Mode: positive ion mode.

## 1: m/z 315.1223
57.070 (15, C4H9+), 81.070 (6, C6H9+), 95.086 (5, C7H11+), 99.044 (12, C5H7O2+), 109.101 (7, C8H13+), 127.039 (6, C6H7O3+), 211.112 (9, C15H15O+), 224.083 (11, C15H12O2+•), 239.107 (100, C16H15O2+), 240.110 (10), 256.107 (6), 271.133 (46, C17H19O3+), 283.096 (6, C17H15O4+), 297.112 (37, C18H17O4+), 315.121 (7, C18H19O5+ (precursor))
Assignment: Likely formula C18H18O5 ([M+H]+, ion C18H19O5+). Eluted at 179 s.

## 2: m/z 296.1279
57.070 (13, C4H9+), 67.055 (7, C5H7+), 71.086 (7, C5H11+), 81.070 (10, C6H9+), 93.070 (6, C7H9+), 95.086 (7, C7H11+), 99.080 (6, C6H11O+), 107.086 (6, C8H11+), 151.112 (12), 232.929 (7), 237.149 (10), 254.118 (14, C16H16NO2+), 255.160 (7), 266.081 (12, C16H12NO3+), 277.217 (6), 278.118 (7, C18H16NO2+), 281.105 (38, C17H15NO3+•), 296.128 (100, C18H18NO3+ (precursor))
Assignment: Likely formula C18H17NO3 ([M+H]+, ion C18H18NO3+). Eluted at 184 s.

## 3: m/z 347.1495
57.070 (19, C4H9+), 91.054 (4, C7H7+), 121.065 (19, C8H9O+), 143.070 (5, C7H11O3+), 147.080 (6, C10H11O+), 149.096 (10, C10H13O+), 177.091 (46, C11H13O2+), 189.091 (8, C12H13O2+), 203.070 (26, C12H11O3+), 205.086 (39, C12H13O3+), 215.070 (4, C13H11O3+), 217.086 (32, C13H13O3+), 231.065 (100, C13H11O4+), 232.068 (7), 245.081 (11, C14H13O4+), 273.149 (23, C17H21O3+), 301.143 (8, C18H21O4+), 347.149 (7, C19H23O6+ (precursor))
Assignment: Likely formula C19H22O6 ([M+H]+, ion C19H23O6+). Eluted at 187 s.

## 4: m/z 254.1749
57.070 (41, C4H9+), 69.070 (8, C5H9+), 81.070 (7, C6H9+), 95.086 (8, C7H11+), 100.112 (8, C6H14N+), 125.023 (17, C6H5O3+), 125.096 (9, C8H13O+), 137.096 (10, C9H13O+), 153.091 (14, C9H13O2+), 167.143 (17, C11H19O+), 181.086 (100, C10H13O3+), 197.081 (8), 198.113 (99, C10H16NO3+), 209.153 (17, C13H21O2+), 227.212 (11), 235.133 (8), 237.149 (38, C14H21O3+), 254.175 (26, C14H24NO3+ (precursor))
Assignment: Ion formula C14H24NO3+; adduct and structure open. Eluted at 187 s.

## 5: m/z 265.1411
57.070 (24, C4H9+), 73.065 (3, C4H9O+), 74.097 (3), 81.070 (6, C6H9+), 95.086 (3, C7H11+), 107.086 (3, C8H11+), 109.101 (3, C8H13+), 121.102 (6, C9H13+), 123.080 (3, C8H11O+), 135.081 (3, C9H11O+), 145.101 (3, C11H13+), 162.128 (6), 163.112 (3, C11H15O+), 246.185 (12), 247.133 (3), 247.169 (5), 249.185 (6), 265.141 (100, C13H22NaO4+ (precursor))
Assignment: Ion formula C13H22NaO4+; adduct and structure open. Another ion of the same compound would help confirm this. Eluted at 189 s.

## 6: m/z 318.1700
57.070 (7, C4H9+), 69.070 (12, C5H9+), 86.097 (50, C5H12N+), 96.081 (6, C6H10N+), 109.101 (3, C8H13+), 114.091 (11, C6H12NO+), 177.090 (6, C11H13O2+), 203.070 (5, C12H11O3+), 205.086 (4, C12H13O3+), 217.086 (13, C13H13O3+), 237.185 (4), 300.158 (4, C18H22NO3+), 318.170 (100, C18H24NO4+ (precursor))
Assignment: Ion formula C18H24NO4+; adduct and structure open. Eluted at 190 s.

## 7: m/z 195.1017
91.054 (8, C7H7+), 107.086 (13, C8H11+), 109.065 (9, C7H9O+), 117.070 (9, C9H9+), 119.086 (15, C9H11+), 121.065 (12, C8H9O+), 135.080 (82, C9H11O+), 137.060 (10, C8H9O2+), 149.096 (100, C10H13O+), 153.091 (8), 155.070 (7), 159.081 (8, C11H11O+), 162.068 (7), 163.075 (16, C10H11O2+), 167.107 (24, C10H15O2+), 177.091 (95, C11H13O2+), 178.094 (6), 195.102 (73, C11H15O3+ (precursor))
Assignment: Level 3: related to the [M+H]+ ion of 6-hydroxy-8-methoxy-3-methyl-3,4-dihydroisocoumarin, COc1cc(O)cc2c1C(=O)OC(C)C2, with +H2 -O (-13.9793 Da). (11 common, 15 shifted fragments) So [M+H]+ of C11H14O3. The link is tentative. Eluted at 191 s.

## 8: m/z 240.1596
121.101 (4, C9H13+), 135.081 (16, C9H11O+), 149.096 (13, C10H13O+), 167.107 (7, C10H15O2+), 177.091 (26, C11H13O2+), 195.102 (100, C11H15O3+), 196.105 (6)
Assignment: Likely formula C13H18O3 ([M+NH4]+, ion C13H22NO3+). Eluted at 191 s.

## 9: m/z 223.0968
57.070 (37, C4H9+), 83.086 (33, C6H11+), 95.086 (26, C7H11+), 107.086 (38, C8H11+), 109.101 (65, C8H13+), 121.101 (55, C9H13+), 135.117 (24, C10H15+), 137.096 (29, C9H13O+), 149.024 (58, C8H5O3+), 149.042 (27), 149.096 (100, C10H13O+), 149.133 (27), 155.975 (28), 163.058 (81), 177.074 (48), 177.091 (53, C11H13O2+), 177.957 (23), 223.096 (60, C12H15O4+ (precursor))
Assignment: Ion formula C12H15O4+; adduct and structure open. Eluted at 194 s.

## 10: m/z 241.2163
55.055 (14, C4H7+), 57.070 (19, C4H9+), 67.055 (11, C5H7+), 69.070 (35, C5H9+), 81.070 (20, C6H9+), 83.086 (42, C6H11+), 93.070 (12, C7H9+), 95.086 (53, C7H11+), 97.101 (12, C7H13+), 99.081 (58, C6H11O+), 107.086 (22, C8H11+), 109.101 (100, C8H13+), 121.101 (32, C9H13+), 123.117 (33, C9H15+), 135.117 (22), 137.096 (15), 149.133 (25), 205.195 (16, C15H25+)
Assignment: Ion formula C15H29O2+; adduct and structure open. Eluted at 195 s.

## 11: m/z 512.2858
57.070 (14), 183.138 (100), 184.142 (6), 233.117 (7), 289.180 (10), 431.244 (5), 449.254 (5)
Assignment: Unknown. Eluted at 205 s.

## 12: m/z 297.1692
57.070 (100, C4H9+), 67.055 (8, C5H7+), 71.086 (6, C5H11+), 81.070 (9, C6H9+), 95.086 (11, C7H11+), 107.086 (9, C8H11+), 109.101 (8, C8H13+), 133.065 (29, C9H9O+), 149.096 (8, C10H13O+), 153.091 (24, C9H13O2+), 167.107 (8, C10H15O2+), 177.091 (35, C11H13O2+), 195.102 (12, C11H15O3+), 221.117 (11, C13H17O3+), 223.097 (9, C12H15O4+), 261.148 (16, C16H21O3+), 279.160 (15, C16H23O4+), 279.232 (7)
Assignment: Ion formula C16H25O5+; adduct and structure open. Eluted at 206 s.

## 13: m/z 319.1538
57.070 (100, C4H9+), 69.070 (13, C5H9+), 87.081 (16, C5H11O+), 121.065 (47, C8H9O+), 145.065 (11, C10H9O+), 149.096 (19, C10H13O+), 177.091 (87, C11H13O2+), 189.091 (23, C12H13O2+), 203.071 (23, C12H11O3+), 205.086 (48, C12H13O3+), 217.086 (39, C13H13O3+), 219.102 (14, C13H15O3+), 229.086 (13, C14H13O3+), 231.138 (19, C15H19O2+), 233.081 (59, C13H13O4+), 259.133 (64, C16H19O3+), 277.143 (18, C16H21O4+), 319.154 (32, C18H23O5+ (precursor))
Assignment: Ion formula C18H23O5+; adduct and structure open. Eluted at 207 s.

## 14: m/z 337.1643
57.070 (100, C4H9+), 95.086 (7, C7H11+), 121.065 (11, C8H9O+), 171.138 (21, C10H19O2+), 177.091 (40, C11H13O2+), 193.122 (6, C12H17O2+), 205.086 (32, C12H13O3+), 217.087 (23, C13H13O3+), 233.081 (13, C13H13O4+), 259.133 (20, C16H19O3+), 273.148 (6, C17H21O3+), 287.116 (28), 297.099 (6), 305.127 (11), 315.113 (9), 319.154 (49, C18H23O5+), 320.157 (9), 337.165 (51, C18H25O6+ (precursor))
Assignment: Likely formula C18H24O6 ([M+H]+, ion C18H25O6+). Eluted at 208 s.

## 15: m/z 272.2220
57.070 (30, C4H9+), 67.055 (6, C5H7+), 69.070 (9, C5H9+), 81.070 (9, C6H9+), 83.086 (6, C6H11+), 95.086 (15, C7H11+), 97.101 (5, C7H13+), 109.101 (12, C8H13+), 121.101 (8, C9H13+), 135.117 (9, C10H15+), 138.128 (6, C9H16N+), 152.143 (8, C10H18N+), 191.180 (9, C14H23+), 208.206 (20, C14H26N+), 226.217 (5, C14H28NO+), 236.201 (6, C15H26NO+), 254.212 (100, C15H28NO2+), 255.216 (8)
Assignment: Likely formula C15H29NO3 ([M+H]+, ion C15H30NO3+). Eluted at 209 s.
Ranked candidates for C15H29NO3 [M+H]+: 15-amino-15-oxopentadecanoic acid, NC(=O)CCCCCCCCCCCCCC(=O)O (in silico), p=16%; something else, p=84%

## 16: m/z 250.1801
57.070 (27, C4H9+), 123.080 (2, C8H11O+), 138.055 (4, C7H8NO2+), 165.091 (4, C10H13O2+), 177.091 (6, C11H13O2+), 194.118 (40, C11H16NO2+), 195.121 (2), 233.154 (8, C15H21O2+), 250.180 (100, C15H24NO2+ (precursor))
Assignment: Ion formula C15H24NO2+; adduct and structure open. Likely class: Benzene and substituted derivatives. Eluted at 210 s.

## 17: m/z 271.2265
57.070 (100, C4H9+), 67.055 (29, C5H7+), 69.070 (65, C5H9+), 81.070 (54, C6H9+), 83.086 (52, C6H11+), 85.101 (42, C6H13+), 95.086 (69, C7H11+), 97.101 (50, C7H13+), 109.101 (58, C8H13+), 111.117 (26, C8H15+), 113.096 (39, C7H13O+), 121.101 (26, C9H13+), 127.112 (52, C8H15O+), 133.101 (30, C10H13+), 217.195 (51, C16H25+), 235.206 (27, C16H27O+), 254.248 (48), 271.227 (27, C16H31O3+ (precursor))
Assignment: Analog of 12-Hydroxy lauric acid (O=C(O)CCCCCCCCCCCO); mass difference +54.0470, +C4H6. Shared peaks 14, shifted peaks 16. That gives C16H30O3 ([M+H]+). Treat the relationship as a lead only. Eluted at 213 s.

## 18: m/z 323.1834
57.070 (27, C4H9+), 81.070 (5, C6H9+), 95.086 (2, C7H11+), 121.101 (4, C9H13+), 123.117 (5, C9H15+), 137.060 (4, C8H9O2+), 157.122 (4, C9H17O2+), 193.121 (12, C10H18NaO2+), 202.108 (4), 207.102 (3), 221.118 (3, C13H17O3+), 233.154 (9, C15H21O2+), 261.182 (30, C15H26NaO2+), 263.165 (5, C16H23O3+), 266.103 (2), 277.179 (5, C15H26NaO3+), 305.172 (33, C16H26NaO4+), 323.183 (100, C16H28NaO5+ (precursor))
Assignment: Likely formula C16H28O5 ([M+Na]+, ion C16H28NaO5+). Eluted at 213 s.

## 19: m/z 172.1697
57.070 (6, C4H9+), 72.045 (4, C3H6NO+), 74.060 (5, C3H8NO+), 88.076 (21, C4H10NO+), 89.071 (5), 90.903 (3), 100.112 (5, C6H14N+), 102.091 (10, C5H12NO+), 109.101 (3, C8H13+), 116.107 (2, C6H14NO+), 122.019 (7), 130.061 (3), 131.930 (5), 132.004 (3), 148.977 (4), 149.941 (12), 150.014 (11), 172.170 (100, C10H22NO+ (precursor))
Assignment: Likely formula C10H21NO ([M+H]+, ion C10H22NO+). Eluted at 214 s.
Ranked candidates for C10H21NO [M+H]+: Decanamide, CCCCCCCCCC(N)=O, p=48%; something else, p=52%

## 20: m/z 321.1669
57.070 (7, C4H9+), 123.117 (2, C9H15+), 189.089 (3, C10H14NaO2+), 193.086 (5, C11H13O3+), 206.092 (3), 207.102 (13, C12H15O3+), 221.154 (4, C14H21O2+), 237.149 (2, C14H21O3+), 263.164 (15, C16H23O3+), 303.156 (47, C16H24NaO4+), 304.160 (4), 321.167 (100, C16H26NaO5+ (precursor))
Assignment: Likely formula C16H26O5 ([M+Na]+, ion C16H26NaO5+). Eluted at 217 s.

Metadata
Source given for the study: environmental samples
Mass spectrometer: Q Exactive
Preparation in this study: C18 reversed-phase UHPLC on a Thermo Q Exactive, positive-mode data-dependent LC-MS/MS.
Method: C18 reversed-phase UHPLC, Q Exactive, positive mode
Title: EMP 500 Metabolomics
